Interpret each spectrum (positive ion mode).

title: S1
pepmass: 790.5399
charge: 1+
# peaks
790.5383;88 C45H77NO8P+ (precursor)
772.5289;6 C45H75NO7P+
762.5855;4
732.5545;10
649.5184;100
385.2735;2
184.0737;2
PE 40:7, C45H76NO8P, [M+H]+; phosphatidylethanolamine by its class-specific fragments. Sum composition; the individual chains are not resolved. RT = 6.2 min

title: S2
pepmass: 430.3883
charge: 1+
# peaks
430.3897;100 C25H52NO4+ (precursor)
413.3620;2 C25H49O4+
412.3803;1 C25H50NO3+
395.3457;1
297.2780;15 C19H37O2+
174.1487;19 C9H20NO2+
156.1384;5 C9H18NO+
Ion formula C25H52NO4+; adduct and structure open. Likely class: Fatty Acyls. RT = 4.2 min

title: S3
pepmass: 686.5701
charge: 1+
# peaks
686.5717;100 C43H76NO5+ (precursor)
669.5455;27 C43H73O5+
651.5351;20 C43H71O4+
633.4893;4
617.5174;5 C39H69O5+
391.2845;3
385.2747;20 C25H37O3+
341.3056;99 C21H41O3+
311.2381;14 C22H31O+
293.2269;8 C22H29+
269.2269;2
227.1793;3
Level 3: DG 18:0_22:6 | C43H72O5 | [M+NH4]+. RT = 7.9 min

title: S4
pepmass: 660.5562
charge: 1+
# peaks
660.5535;39 C41H74NO5+ (precursor)
643.5207;13
641.5122;100
625.5156;7 C41H69O4+
600.5136;6
449.3367;5
439.3840;2
391.2888;3
383.3148;3
359.2587;7 C23H35O3+
341.3049;32 C21H41O3+
285.2199;6 C20H29O+
267.2122;4 C20H27+
201.1628;3
Level 3: DG 18:0_20:5 | C41H70O5 | [M+NH4]+. Double-bond positions are not determined. RT = 7.7 min

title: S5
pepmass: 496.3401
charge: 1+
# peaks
496.3393;100 C24H51NO7P+ (precursor)
494.7617;1
478.3295;11 C24H49NO6P+
477.2177;1
435.1707;2
400.3445;4 C23H46NO4+
358.3689;2 C22H48NO2+
313.2732;2 C19H37O3+
258.1114;1
229.0031;1
184.0733;30 C5H15NO4P+
125.0004;1 C2H6O4P+
104.1080;5 C5H14NO+
86.0975;1
Lipid: LPC 16:0 (C24H50NO7P, [M+H]+). RT = 1.6 min

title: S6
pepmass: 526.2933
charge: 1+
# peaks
526.2939;94 C27H45NO7P+ (precursor)
508.2830;7 C27H43NO6P+
431.1732;12
385.2748;100 C25H37O3+
354.2796;2
Fragments are those of a lysophosphatidylethanolamine. Mass fits LPE 22:6, C27H44NO7P, as [M+H]+. RT = 1.3 min

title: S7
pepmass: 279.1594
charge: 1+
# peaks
279.1595;13 C16H23O4+ (precursor)
205.0863;18 C12H13O3+
149.0237;100 C8H5O3+
121.0293;10 C7H5O2+
C16H23O4+; most likely C16H22O4 as [M+H]+. No structure assigned. RT = 7.7 min.
Ranked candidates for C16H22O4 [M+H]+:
Octyl hydrogen phthalate, CCCCCCCCOC(=O)c1ccccc1C(=O)O: 0.47
Dibutyl phthalate, CCCCOC(=O)c1ccccc1C(=O)OCCCC: 0.09
Diisobutyl phthalate, CC(C)COC(=O)c1ccccc1C(=O)OCC(C)C: 0.03
Butyl isobutyl phthalate, CCCCOC(=O)c1ccccc1C(=O)OCC(C)C: 0.03
something else: 0.38

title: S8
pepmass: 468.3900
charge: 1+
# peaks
468.3880;100 C24H54NO7+ (precursor)
451.3608;33 C24H51O7+
421.3583;3
366.2618;4
363.2820;2
283.1750;67 C12H27O7+
282.2796;2
257.2485;1
239.1465;3
221.1348;2
195.1205;3
177.1121;11
133.0863;21
89.0613;8
C24H54NO7+; most likely C24H50O7 as [M+NH4]+. No structure assigned. RT = 1.8 min.
Ranked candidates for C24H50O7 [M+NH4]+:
Hexaethylene glycol monododecyl ether, CCCCCCCCCCCCOCCOCCOCCOCCOCCOCCO: 0.45
CCCCCCCCCCC(C)OCCOCCOCCOCCOCCOCCO (in silico): 0.04
CCCCCCCC(CCCC)OCCOCCOCCOCCOCCOCCO: 0.03
something else: 0.48

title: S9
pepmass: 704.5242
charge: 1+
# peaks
704.5178;100 C38H75NO8P+ (precursor)
613.5186;73
508.4682;3
491.2986;2
490.4625;15 C32H60NO2+
472.4402;2
327.2864;9
280.2647;4 C18H34NO+
262.2544;13 C18H32N+
203.1744;2
184.0733;43 C5H15NO4P+
Level 3: PC 30:1 | C38H74NO8P | [M+H]+. RT = 5.6 min

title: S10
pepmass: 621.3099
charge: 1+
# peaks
621.3101;100 C33H51O7P2+ (precursor)
619.3318;2
565.2482;40 C29H43O7P2+
509.1854;59 C25H35O7P2+
453.1235;21 C21H27O7P2+
433.1548;5 C19H31O7P2+
397.0610;4 C17H19O7P2+
335.1783;14
297.1260;2
279.1155;13
271.2068;10 C19H27O+
241.0634;2
223.0525;11 C11H12O3P+
215.1437;4 C15H19O+
C33H51O7P2+; most likely C33H50O7P2 as [M+H]+. No structure assigned. Likely class: Benzene and substituted derivatives. RT = 4.8 min.
Ranked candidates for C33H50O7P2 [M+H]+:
CC(C)(C)c1ccc(OP2OCC3(CO2)COP(=O)(Oc2ccc(C(C)(C)C)cc2C(C)(C)C)OC3)c(C(C)(C)C)c1: 0.30
CC(C)(C)c1ccc(OP2(=O)OCC3(CO2)COP(=O)(c2ccc(C(C)(C)C)cc2C(C)(C)C)OC3)c(C(C)(C)C)c1 (in silico): 0.04
something else: 0.66

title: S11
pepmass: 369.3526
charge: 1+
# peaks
369.3519;100 C27H45+ (precursor)
287.2739;6 C21H35+
259.2427;7 C19H31+
257.2269;6 C19H29+
243.2112;9 C18H27+
215.1799;9 C16H23+
203.1799;6 C15H23+
189.1640;6 C14H21+
175.1483;12 C13H19+
161.1328;24 C12H17+
149.1329;10 C11H17+
147.1172;22 C11H15+
135.1174;12 C10H15+
133.1016;7 C10H13+
Ion formula C27H45+; adduct and structure open. May be an in-source fragment. RT = 11.1 min

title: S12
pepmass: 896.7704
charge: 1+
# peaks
896.7679;100 C57H102NO6+ (precursor)
893.9097;2
879.7432;12 C57H99O6+
877.7272;3
623.5026;35 C41H67O4+
551.5023;66 C35H67O4+
313.2742;4 C19H37O3+
311.2376;5 C22H31O+
293.2270;3 C22H29+
239.2373;2
Level 3: TG 54:6 | C57H98O6 | [M+NH4]+. Sum composition; the individual chains are not resolved. RT = 10.2 min

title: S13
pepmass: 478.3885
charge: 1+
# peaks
478.3877;20 C29H52NO4+ (precursor)
383.3315;20 C27H43O+
380.2704;5
301.1414;14
88.1133;100 C5H14N+
Ion formula C29H52NO4+; adduct and structure open. Likely class: Steroids and steroid derivatives. RT = 8.6 min

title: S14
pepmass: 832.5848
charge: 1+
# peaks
832.5824;100 C48H83NO8P+ (precursor)
829.9326;6
782.5690;2 C44H81NO8P+
568.3374;1
550.3301;1
522.3541;2
504.3425;1
185.1679;1
184.9611;2
184.8566;1
184.0733;41 C5H15NO4P+
125.0004;2 C2H6O4P+
86.0980;1
Fragments are those of a phosphatidylcholine. Mass fits PC 40:7, C48H82NO8P, as [M+H]+. RT = 6.1 min

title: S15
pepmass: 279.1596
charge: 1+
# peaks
279.1595;12 C16H23O4+ (precursor)
205.0861;17 C12H13O3+
149.0236;100 C8H5O3+
121.0293;10 C7H5O2+
C16H23O4+; most likely C16H22O4 as [M+H]+. No structure assigned. RT = 7.5 min.
Ranked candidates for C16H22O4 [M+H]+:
Octyl hydrogen phthalate, CCCCCCCCOC(=O)c1ccccc1C(=O)O: 0.30
Dibutyl phthalate, CCCCOC(=O)c1ccccc1C(=O)OCCCC: 0.11
Diisobutyl phthalate, CC(C)COC(=O)c1ccccc1C(=O)OCC(C)C: 0.06
Butyl isobutyl phthalate, CCCCOC(=O)c1ccccc1C(=O)OCC(C)C: 0.04
something else: 0.49

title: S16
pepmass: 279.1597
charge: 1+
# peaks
279.1602;14 C16H23O4+ (precursor)
205.0865;19 C12H13O3+
149.8233;2
149.0236;100 C8H5O3+
121.0291;11 C7H5O2+
57.0732;2
C16H23O4+; most likely C16H22O4 as [M+H]+. No structure assigned. Likely class: Benzene and substituted derivatives. RT = 8.1 min.
Ranked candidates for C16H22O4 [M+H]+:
Octyl hydrogen phthalate, CCCCCCCCOC(=O)c1ccccc1C(=O)O: 0.44
Dibutyl phthalate, CCCCOC(=O)c1ccccc1C(=O)OCCCC: 0.13
Diisobutyl phthalate, CC(C)COC(=O)c1ccccc1C(=O)OCC(C)C: 0.04
something else: 0.39

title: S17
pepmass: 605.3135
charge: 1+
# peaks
605.3152;100 C33H51O6P2+ (precursor)
549.2542;6
493.1922;4
361.0968;2
343.0881;3
335.1787;22 C19H28O3P+
297.1267;4
279.1158;24
271.2070;11 C19H27O+
243.1751;2 C17H23O+
241.0632;3
223.0529;8 C11H12O3P+
215.1442;4 C15H19O+
213.1650;2 C16H21+
C33H50O6P2, [M+H]+: Bis (2,4-di-tert-butylphenyl) pentaerythritol diphosphite or an isomer (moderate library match). CC(C)(C)c1ccc(OP2OCC3(CO2)COP(Oc2ccc(C(C)(C)C)cc2C(C)(C)C)OC3)c(C(C)(C)C)c1. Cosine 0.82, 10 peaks. RT = 7.2 min

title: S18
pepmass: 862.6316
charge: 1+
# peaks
862.6305;100 C50H89NO8P+ (precursor)
817.6414;37
814.6327;31
185.0768;1
184.0741;20 C5H15NO4P+
Level 3: PC 42:6 | C50H88NO8P | [M+H]+. RT = 7.3 min

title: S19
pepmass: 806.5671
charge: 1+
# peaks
806.5671;100 C46H81NO8P+ (precursor)
725.6414;20
725.5339;8
725.4062;1
684.6121;15
551.4922;1
523.4693;2
495.4413;1 C31H59O4+
467.4100;5 C29H55O4+
439.3775;3 C27H51O4+
414.2712;1
413.2655;1
411.3476;2 C25H47O4+
184.0732;21 C5H15NO4P+
phosphatidylcholine; PC 38:6; C46H80NO8P; [M+H]+. RT = 9.1 min

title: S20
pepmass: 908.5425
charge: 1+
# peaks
908.5428;100 C52H79NO10P+ (precursor)
822.5044;26 C48H73NO8P+
723.5339;85
385.2737;3
Fragments are those of a phosphatidylserine. Mass fits PS 46:12, C52H78NO10P, as [M+H]+. RT = 5.3 min

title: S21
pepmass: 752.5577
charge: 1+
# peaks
752.5588;100 C43H79NO7P+ (precursor)
750.1587;2
742.5386;6
734.5503;5 C43H77NO6P+
611.5408;30 C41H71O3+
484.2839;8 C25H43NO6P+
466.3300;3
392.2932;51
361.2744;70 C23H37O3+
307.3008;4 C21H39O+
294.3168;4 C20H40N+
269.2272;3 C20H29+
203.1798;4 C15H23+
Ion formula C43H79NO7P+; adduct and structure open. Likely class: Glycerophospholipids. RT = 7.3 min

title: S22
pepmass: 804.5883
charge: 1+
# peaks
804.5975;100 C47H83NO7P+ (precursor)
748.5270;6 C43H75NO7P+
746.6034;1
699.4955;6
691.5212;5 C45H72O3P+
691.4319;1
663.5702;8
536.3149;2 C29H47NO6P+
414.2726;2
413.3052;25
392.2922;11 C20H43NO4P+
385.2745;3
364.2626;1
184.0737;2 C5H15NO4P+
Ion formula C47H83NO7P+; adduct and structure open. Likely class: Glycerophospholipids. RT = 7.5 min

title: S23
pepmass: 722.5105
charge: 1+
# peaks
722.5115;100 C41H73NO7P+ (precursor)
720.5563;16
720.2091;1
704.4947;2
581.4922;14
482.2669;4 C25H41NO6P+
438.2979;1
364.2616;21
359.2585;38 C23H35O3+
279.2690;2 C19H35O+
266.2845;1
201.1638;1
184.0737;3 C5H15NO4P+
Ion formula C41H73NO7P+; adduct and structure open. Likely class: Glycerophospholipids. RT = 6.3 min

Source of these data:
Organism: Mus musculus
Method: QTOF positive mode
Material: retinal tissue
Time: 1 year old
Sex: male
Study: Metabolomics Workbench ST000681 - GNPS - Retinal tissue knockout to study efflux of cholesterol (AGCA1/G1 double KO - TY and LysM cre)
